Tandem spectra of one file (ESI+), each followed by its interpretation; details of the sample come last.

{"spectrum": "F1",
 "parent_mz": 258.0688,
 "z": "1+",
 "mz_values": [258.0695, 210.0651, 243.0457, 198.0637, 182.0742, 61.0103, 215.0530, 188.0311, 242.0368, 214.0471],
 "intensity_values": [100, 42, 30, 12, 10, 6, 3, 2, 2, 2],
 "label": ["precursor", "C12H8N3O+ (loss of CH4S)", "", "C11H8N3O+ (loss of C2H4S)", "", "C2H5S+", "", "", "C12H8N3OS+ (loss of CH4)", ""]}
Call: Ion C13H12N3OS+, likely [M+H]+ of C13H11N3OS; structure open. Confidence 0.95. Retention time: 23.0 min.

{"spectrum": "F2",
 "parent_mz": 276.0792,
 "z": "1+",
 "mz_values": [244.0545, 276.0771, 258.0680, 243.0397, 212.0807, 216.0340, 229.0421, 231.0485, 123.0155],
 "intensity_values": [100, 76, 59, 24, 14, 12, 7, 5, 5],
 "label": ["C12H10N3OS+ (loss of CH4O)", "precursor", "C13H12N3OS+ (loss of H2O)", "", "C12H10N3O+ (loss of CH4OS)", "", "", "", ""]}
Call: [M+H]+ of C13H13N3O2S. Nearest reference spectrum Collismycin A, COc1cc(-c2ccccn2)nc(C=NO)c1SC; the fit is partial, so an isomer is as likely. Compound class: Pyridines and derivatives. Retention time: 12.9 min.

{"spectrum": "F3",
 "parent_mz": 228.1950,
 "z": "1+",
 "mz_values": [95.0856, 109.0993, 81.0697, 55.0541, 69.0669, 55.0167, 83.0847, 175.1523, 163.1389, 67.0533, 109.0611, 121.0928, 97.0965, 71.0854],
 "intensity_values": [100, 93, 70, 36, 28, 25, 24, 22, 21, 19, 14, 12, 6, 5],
 "label": ["C7H11+", "C8H13+", "C6H9+", "C4H7+", "", "C3H3O+", "C6H11+", "", "", "C5H7+", "", "", "", "C5H11+"]}
Call: Ion formula C13H26NO2+; adduct and structure open. Confidence 1.00. Retention time: 22.1 min.

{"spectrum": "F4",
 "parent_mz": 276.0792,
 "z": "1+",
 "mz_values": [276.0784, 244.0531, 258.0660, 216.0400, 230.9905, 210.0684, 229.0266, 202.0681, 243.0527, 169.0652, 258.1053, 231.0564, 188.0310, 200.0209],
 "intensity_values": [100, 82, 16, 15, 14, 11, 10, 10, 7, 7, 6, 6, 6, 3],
 "label": ["precursor", "C12H10N3OS+ (loss of CH4O)", "", "", "", "C9H12N3OS+ (loss of C4H2O)", "", "C12H12NS+ (loss of CH2N2O2)", "", "C12H9O+", "", "C12H11N2OS+ (loss of CH3NO)", "", ""]}
Call: Collismycin A, COc1cc(-c2ccccn2)nc(C=NO)c1SC; C13H13N3O2S, [M+H]+. No standard was run. Confidence 0.97. Retention time: 14.9 min.
Ranked candidates for C13H13N3O2S [M+H]+: 97% Collismycin A, COc1cc(-c2ccccn2)nc(C=NO)c1SC | 3% other

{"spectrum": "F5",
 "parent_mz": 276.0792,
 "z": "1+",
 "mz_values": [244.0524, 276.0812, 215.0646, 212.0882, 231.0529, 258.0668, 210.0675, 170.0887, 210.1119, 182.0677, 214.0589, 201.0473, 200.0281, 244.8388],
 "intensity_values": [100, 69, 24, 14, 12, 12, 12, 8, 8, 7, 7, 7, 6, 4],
 "label": ["C12H10N3OS+ (loss of CH4O)", "precursor", "", "", "", "C13H12N3OS+ (loss of H2O)", "", "", "", "", "", "", "", ""]}
Call: Formula C13H13N3O2S, ion [M+H]+. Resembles Collismycin A (COc1cc(-c2ccccn2)nc(C=NO)c1SC) but not peak for peak; possibly an isomer. Class: Pyridines and derivatives. Retention time: 15.1 min.

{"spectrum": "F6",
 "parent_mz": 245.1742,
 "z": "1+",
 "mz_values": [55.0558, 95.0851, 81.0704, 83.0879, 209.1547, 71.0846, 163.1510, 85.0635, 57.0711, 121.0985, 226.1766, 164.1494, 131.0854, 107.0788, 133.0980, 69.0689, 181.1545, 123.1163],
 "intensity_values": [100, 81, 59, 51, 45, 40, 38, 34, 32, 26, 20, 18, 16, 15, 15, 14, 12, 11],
 "label": ["C4H7+", "C7H11+", "C6H9+", "", "C13H21O2+ (loss of 2 H2O)", "C5H11+", "", "C5H9O+", "C4H9+", "", "", "", "C10H11+", "", "", "C5H9+", "", "C9H15+"]}
Call: Ion C13H25O4+, likely [M+H]+ of C13H24O4; structure open. Likely class: Fatty Acyls. Confidence 0.79. Retention time: 20.0 min.
Ranked candidates for C13H24O4 [M+H]+: 9% Brassylic acid, O=C(O)CCCCCCCCCCCC(=O)O | 91% other

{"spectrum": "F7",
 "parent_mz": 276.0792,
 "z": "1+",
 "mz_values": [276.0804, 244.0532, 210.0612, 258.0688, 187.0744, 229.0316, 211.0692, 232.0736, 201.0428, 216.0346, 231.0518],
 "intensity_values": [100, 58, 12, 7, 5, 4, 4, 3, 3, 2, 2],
 "label": ["precursor", "C12H10N3OS+ (loss of CH4O)", "", "C13H12N3OS+ (loss of H2O)", "", "", "", "", "", "", ""]}
Call: Tentative: Collismycin A (C13H13N3O2S, [M+H]+), COc1cc(-c2ccccn2)nc(C=NO)c1SC, or a close isomer. Class: Pyridines and derivatives. Retention time: 13.6 min.

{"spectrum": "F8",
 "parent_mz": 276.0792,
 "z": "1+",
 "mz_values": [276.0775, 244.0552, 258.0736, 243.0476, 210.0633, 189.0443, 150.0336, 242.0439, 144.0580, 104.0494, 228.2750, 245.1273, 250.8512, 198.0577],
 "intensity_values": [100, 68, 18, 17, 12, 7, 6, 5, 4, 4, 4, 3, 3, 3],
 "label": ["precursor", "C12H10N3OS+ (loss of CH4O)", "", "", "", "", "", "", "", "", "", "", "", ""]}
Call: C13H13N3O2S, [M+H]+: Collismycin A or an isomer (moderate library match). COc1cc(-c2ccccn2)nc(C=NO)c1SC. Compound class: Pyridines and derivatives. Retention time: 14.2 min.

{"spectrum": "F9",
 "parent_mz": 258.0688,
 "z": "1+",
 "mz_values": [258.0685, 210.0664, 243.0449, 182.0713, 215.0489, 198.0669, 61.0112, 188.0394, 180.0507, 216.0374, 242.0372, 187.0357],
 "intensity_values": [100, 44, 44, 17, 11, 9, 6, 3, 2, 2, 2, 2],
 "label": ["precursor", "C12H8N3O+ (loss of CH4S)", "", "C11H8N3+ (loss of C2H4OS)", "", "", "C2H5S+", "", "", "", "C12H8N3OS+ (loss of CH4)", ""]}
Call: Ion C13H12N3OS+, likely [M+H]+ of C13H11N3OS; structure open. Confidence 0.95. Retention time: 22.9 min.

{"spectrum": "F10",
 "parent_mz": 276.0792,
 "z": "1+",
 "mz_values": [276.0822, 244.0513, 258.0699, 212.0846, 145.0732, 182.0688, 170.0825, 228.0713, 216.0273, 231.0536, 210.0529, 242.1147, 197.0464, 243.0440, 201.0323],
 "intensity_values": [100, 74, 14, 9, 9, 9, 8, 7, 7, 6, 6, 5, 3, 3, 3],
 "label": ["precursor", "C12H10N3OS+ (loss of CH4O)", "C13H12N3OS+ (loss of H2O)", "", "", "", "", "", "", "", "", "", "", "", ""]}
Call: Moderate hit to Collismycin A, N(O)=Cc1nc(-c2ccccn2)cc(OC)c1SC; C13H13N3O2S as [M+H]+. The formula is firmer than the structure. Class: Pyridines and derivatives. Retention time: 14.0 min.

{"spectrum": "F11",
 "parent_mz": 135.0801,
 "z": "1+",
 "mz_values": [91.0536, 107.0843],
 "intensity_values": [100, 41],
 "label": ["C7H7+ (loss of C2H4O)", "C8H11+ (loss of CO)"]}
Call: Ion C9H11O+, likely [M+H]+ of C9H10O; structure open. Likely class: Benzene and substituted derivatives. Confidence 0.97. Retention time: 20.4 min.
Ranked candidates for C9H10O [M+H]+: 13% 2,4-Dimethylbenzaldehyde, Cc1ccc(C=O)c(C)c1 | 8% 3,4-Dimethylbenzaldehyde, Cc1ccc(C=O)cc1C | 4% 3,5-Dimethylbenzaldehyde, Cc1cc(C)cc(C=O)c1 | 3% 2,3-Dimethylbenzaldehyde, Cc1cccc(C=O)c1C | 72% other

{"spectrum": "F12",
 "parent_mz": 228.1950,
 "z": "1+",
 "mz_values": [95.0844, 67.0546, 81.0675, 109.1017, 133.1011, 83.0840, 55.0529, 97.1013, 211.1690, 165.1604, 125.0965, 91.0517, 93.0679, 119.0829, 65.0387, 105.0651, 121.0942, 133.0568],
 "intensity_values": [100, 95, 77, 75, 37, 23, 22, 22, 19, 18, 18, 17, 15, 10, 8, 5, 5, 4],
 "label": ["C7H11+", "C5H7+", "", "C8H13+", "C10H13+ (loss of C3H13NO2)", "C6H11+", "C4H7+", "C7H13+", "C13H23O2+ (loss of NH3)", "", "C8H13O+", "", "C7H9+", "", "C5H5+", "", "", ""]}
Call: Ion formula C13H26NO2+; adduct and structure open. Confidence 1.00. Retention time: 22.1 min.

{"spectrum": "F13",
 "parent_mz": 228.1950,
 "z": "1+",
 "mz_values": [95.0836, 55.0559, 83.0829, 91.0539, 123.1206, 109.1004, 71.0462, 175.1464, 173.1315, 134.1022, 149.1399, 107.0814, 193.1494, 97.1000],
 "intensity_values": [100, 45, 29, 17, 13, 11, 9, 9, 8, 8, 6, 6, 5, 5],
 "label": ["C7H11+", "C4H7+", "", "C7H7+", "", "C8H13+", "", "C13H19+ (loss of 2 H2O + NH3)", "", "", "", "", "", "C7H13+"]}
Call: Ion formula C13H26NO2+; adduct and structure open. Confidence 0.98. Retention time: 22.5 min.

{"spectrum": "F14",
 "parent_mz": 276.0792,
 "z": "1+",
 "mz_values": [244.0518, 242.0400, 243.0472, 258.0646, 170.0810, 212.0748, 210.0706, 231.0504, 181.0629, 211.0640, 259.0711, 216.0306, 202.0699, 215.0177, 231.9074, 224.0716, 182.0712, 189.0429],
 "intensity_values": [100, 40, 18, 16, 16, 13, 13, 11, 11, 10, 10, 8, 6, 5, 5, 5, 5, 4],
 "label": ["C12H10N3OS+ (loss of CH4O)", "C12H8N3OS+ (loss of CH6O)", "", "", "", "", "", "", "", "", "", "", "", "", "", "", "C11H8N3+ (loss of C2H6O2S)", ""]}
Call: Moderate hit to Collismycin A, c1ccc(-c2cc(OC)c(SC)c(C=NO)n2)nc1; C13H13N3O2S as [M+H]+. The formula is firmer than the structure. Compound class: Organoheterocyclic compounds > Pyridines and derivatives. Retention time: 16.1 min.

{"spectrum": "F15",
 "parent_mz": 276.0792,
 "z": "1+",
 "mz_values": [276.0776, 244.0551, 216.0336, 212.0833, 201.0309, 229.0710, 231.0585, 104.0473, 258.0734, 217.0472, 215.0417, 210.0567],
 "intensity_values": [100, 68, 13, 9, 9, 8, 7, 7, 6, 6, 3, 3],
 "label": ["precursor", "C12H10N3OS+ (loss of CH4O)", "", "", "", "", "C12H11N2OS+ (loss of CH3NO)", "", "", "", "", ""]}
Call: Tentative: Collismycin A (C13H13N3O2S, [M+H]+), COc1cc(-c2ccccn2)nc(C=NO)c1SC, or a close isomer. Compound class: Pyridines and derivatives. Retention time: 15.9 min.

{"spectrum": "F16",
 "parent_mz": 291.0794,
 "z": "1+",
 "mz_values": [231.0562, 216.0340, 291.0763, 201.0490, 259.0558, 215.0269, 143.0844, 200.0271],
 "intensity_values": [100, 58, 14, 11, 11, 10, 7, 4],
 "label": ["C12H11N2OS+ (loss of C2H4O2)", "", "precursor", "C11H9N2S+ (loss of C3H6O3)", "C13H11N2O2S+ (loss of CH4O)", "C11H7N2OS+ (loss of C3H8O2)", "C11H11+", ""]}
Call: Ion C14H15N2O3S+, likely [M+H]+ of C14H14N2O3S; structure open. Confidence 0.94. Retention time: 18.8 min.

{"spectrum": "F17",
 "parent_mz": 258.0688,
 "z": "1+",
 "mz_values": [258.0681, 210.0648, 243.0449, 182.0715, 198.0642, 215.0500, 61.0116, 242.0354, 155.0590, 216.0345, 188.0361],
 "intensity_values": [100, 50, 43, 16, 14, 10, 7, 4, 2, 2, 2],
 "label": ["precursor", "C12H8N3O+ (loss of CH4S)", "", "C11H8N3+ (loss of C2H4OS)", "C11H8N3O+ (loss of C2H4S)", "", "C2H5S+", "C12H8N3OS+ (loss of CH4)", "C10H7N2+", "", ""]}
Call: Ion C13H12N3OS+, likely [M+H]+ of C13H11N3OS; structure open. Confidence 0.96. Retention time: 22.8 min.

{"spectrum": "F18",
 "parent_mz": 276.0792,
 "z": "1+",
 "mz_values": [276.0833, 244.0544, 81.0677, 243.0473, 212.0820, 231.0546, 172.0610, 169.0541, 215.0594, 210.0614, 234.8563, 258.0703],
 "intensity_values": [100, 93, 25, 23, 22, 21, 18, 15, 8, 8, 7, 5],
 "label": ["", "C12H10N3OS+ (loss of CH4O)", "", "", "C12H10N3O+ (loss of CH4OS)", "", "", "", "", "", "", "C13H12N3OS+ (loss of H2O)"]}
Call: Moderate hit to Collismycin A, S(C)c1c(OC)cc(-c2ccccn2)nc1C=NO; C13H13N3O2S as [M+H]+. The formula is firmer than the structure. Belongs to Organoheterocyclic compounds / Pyridines and derivatives. Retention time: 18.7 min.

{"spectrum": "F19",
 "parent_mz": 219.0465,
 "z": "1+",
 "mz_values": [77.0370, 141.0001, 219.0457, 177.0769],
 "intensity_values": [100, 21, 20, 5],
 "label": ["C6H5+ phenyl", "C6H5O2S+ (piece *S(=O)(=O)c1ccccc1)", "precursor", ""]}
Call: Diphenylsulfone, O=S(=O)(c1ccccc1)c1ccccc1; C12H10O2S, [M+H]+. No standard was run. Likely class: Benzene and substituted derivatives. Confidence 0.92. Retention time: 20.5 min.
Ranked candidates for C12H10O2S [M+H]+: 92% Diphenylsulfone, O=S(=O)(c1ccccc1)c1ccccc1 | 8% other

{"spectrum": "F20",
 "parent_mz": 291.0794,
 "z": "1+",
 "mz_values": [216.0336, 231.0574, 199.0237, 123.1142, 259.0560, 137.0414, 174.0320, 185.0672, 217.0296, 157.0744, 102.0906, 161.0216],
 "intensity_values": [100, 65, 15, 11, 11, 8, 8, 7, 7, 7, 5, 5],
 "label": ["", "C12H11N2OS+ (loss of C2H4O2)", "", "", "C13H11N2O2S+ (loss of CH4O)", "C8H9S+", "", "", "C12H9O2S+ (loss of C2H6N2O)", "C10H9N2+", "", "C9H5O3+"]}
Call: Ion C14H15N2O3S+, likely [M+H]+ of C14H14N2O3S; structure open. Confidence 0.92. Retention time: 18.6 min.

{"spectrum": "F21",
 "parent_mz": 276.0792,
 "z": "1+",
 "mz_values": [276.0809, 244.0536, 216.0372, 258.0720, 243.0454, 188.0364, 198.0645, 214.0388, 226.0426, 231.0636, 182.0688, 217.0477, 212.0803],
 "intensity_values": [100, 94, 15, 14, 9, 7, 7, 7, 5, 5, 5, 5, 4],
 "label": ["precursor", "C12H10N3OS+ (loss of CH4O)", "", "C13H12N3OS+ (loss of H2O)", "", "", "", "", "", "", "", "", "C12H10N3O+ (loss of CH4OS)"]}
Call: C13H13N3O2S, [M+H]+: Collismycin A or an isomer (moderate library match). COc1cc(-c2ccccn2)nc(C=NO)c1SC. Class: Pyridines and derivatives. Retention time: 13.4 min.

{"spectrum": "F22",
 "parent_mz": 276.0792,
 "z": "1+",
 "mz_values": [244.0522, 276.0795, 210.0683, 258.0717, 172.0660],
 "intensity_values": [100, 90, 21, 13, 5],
 "label": ["C12H10N3OS+ (loss of CH4O)", "precursor", "", "C13H12N3OS+ (loss of H2O)", ""]}
Call: [M+H]+ of C13H13N3O2S. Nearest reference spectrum Collismycin A, COc1cc(-c2ccccn2)nc(C=NO)c1SC; the fit is partial, so an isomer is as likely. Belongs to Organoheterocyclic compounds > Pyridines and derivatives. Retention time: 13.4 min.

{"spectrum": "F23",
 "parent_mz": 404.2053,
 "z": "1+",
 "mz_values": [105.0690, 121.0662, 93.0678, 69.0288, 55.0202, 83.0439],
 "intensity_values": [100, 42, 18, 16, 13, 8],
 "label": ["C8H9+", "C8H9O+", "", "", "", ""]}
Call: Ion C22H30NO6+, likely [M+NH4]+ of C22H26O6; structure open. Confidence 0.94. Retention time: 23.9 min.
Ranked candidates for C22H26O6 [M+NH4]+: 44% Cc1ccc(C2OC3COC(c4ccc(C)cc4)OC3C(C(O)CO)O2)cc1 | 9% Cc1ccc(C2OCC(C(O)C(O)C3COC(c4ccc(C)cc4)O3)O2)cc1 | 4% Cc1ccccc1C1OC2COC(c3ccccc3C)OC2C(C(O)CO)O1 | 3% Cc1ccc(C2OCC(C3OC(c4ccc(C)cc4)OC3C(O)CO)O2)cc1 | 40% other

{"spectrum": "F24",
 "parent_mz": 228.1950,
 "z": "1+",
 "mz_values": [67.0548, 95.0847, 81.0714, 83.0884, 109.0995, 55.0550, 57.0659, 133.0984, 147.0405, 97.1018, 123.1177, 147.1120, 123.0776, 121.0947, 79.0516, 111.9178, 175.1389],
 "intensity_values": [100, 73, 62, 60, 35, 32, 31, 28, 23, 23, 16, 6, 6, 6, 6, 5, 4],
 "label": ["C5H7+", "C7H11+", "C6H9+", "", "C8H13+", "C4H7+", "", "", "", "C7H13+", "C9H15+", "", "", "", "", "", ""]}
Call: Ion formula C13H26NO2+; adduct and structure open. Confidence 1.00. Retention time: 21.9 min.

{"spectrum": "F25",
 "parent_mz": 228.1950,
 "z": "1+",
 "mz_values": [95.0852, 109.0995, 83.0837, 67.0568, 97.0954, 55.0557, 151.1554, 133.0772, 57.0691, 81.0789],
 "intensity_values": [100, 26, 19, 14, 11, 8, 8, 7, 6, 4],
 "label": ["C7H11+", "C8H13+", "C6H11+", "", "", "C4H7+", "", "", "C4H9+", ""]}
Call: Ion formula C13H26NO2+; adduct and structure open. Confidence 1.00. Retention time: 21.9 min.

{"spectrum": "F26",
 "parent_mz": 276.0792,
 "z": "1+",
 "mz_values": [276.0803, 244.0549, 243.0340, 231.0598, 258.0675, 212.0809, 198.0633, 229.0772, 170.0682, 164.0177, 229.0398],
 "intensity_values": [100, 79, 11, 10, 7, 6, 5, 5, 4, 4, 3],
 "label": ["precursor", "C12H10N3OS+ (loss of CH4O)", "", "C12H11N2OS+ (loss of CH3NO)", "C13H12N3OS+ (loss of H2O)", "C12H10N3O+ (loss of CH4OS)", "", "", "", "", ""]}
Call: Tentative: Collismycin A (C13H13N3O2S, [M+H]+), COc1cc(-c2ccccn2)nc(C=NO)c1SC, or a close isomer. (Organoheterocyclic compounds / Pyridines and derivatives). Retention time: 13.6 min.

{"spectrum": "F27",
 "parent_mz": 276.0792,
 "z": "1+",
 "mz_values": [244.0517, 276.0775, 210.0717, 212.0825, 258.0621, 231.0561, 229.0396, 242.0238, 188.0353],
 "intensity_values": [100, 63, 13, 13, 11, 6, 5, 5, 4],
 "label": ["C12H10N3OS+ (loss of CH4O)", "precursor", "", "", "", "C12H11N2OS+ (loss of CH3NO)", "", "", ""]}
Call: Tentative: Collismycin A (C13H13N3O2S, [M+H]+), COc1cc(-c2ccccn2)nc(C=NO)c1SC, or a close isomer. (Organoheterocyclic compounds / Pyridines and derivatives). Retention time: 15.7 min.

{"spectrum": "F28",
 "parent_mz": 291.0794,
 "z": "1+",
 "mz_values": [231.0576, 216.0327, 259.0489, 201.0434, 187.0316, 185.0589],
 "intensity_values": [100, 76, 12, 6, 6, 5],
 "label": ["C12H11N2OS+ (loss of C2H4O2)", "", "", "", "C10H7N2S+", "C12H9O2+"]}
Call: Ion C14H15N2O3S+, likely [M+H]+ of C14H14N2O3S; structure open. Confidence 0.95. Retention time: 19.0 min.

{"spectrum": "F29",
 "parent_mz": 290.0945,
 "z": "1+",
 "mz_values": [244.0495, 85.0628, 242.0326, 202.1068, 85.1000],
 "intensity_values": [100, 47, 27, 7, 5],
 "label": ["", "", "", "C10H12N5+ (loss of C2HClN2)", ""]}
Call: Formula only (level 4): C12H12ClN7, [M+H]+. Retention time: 17.7 min.

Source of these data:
Organism: Streptomyces sp.
Acquired on: 6530A Q-TOF LC/MS
Latitude and longitude as deposited: 26.59 N, 102.03 W
Project: Mexican Actinobacterial Isolates
Tags: Streptomyces, Nocardia, Natural products
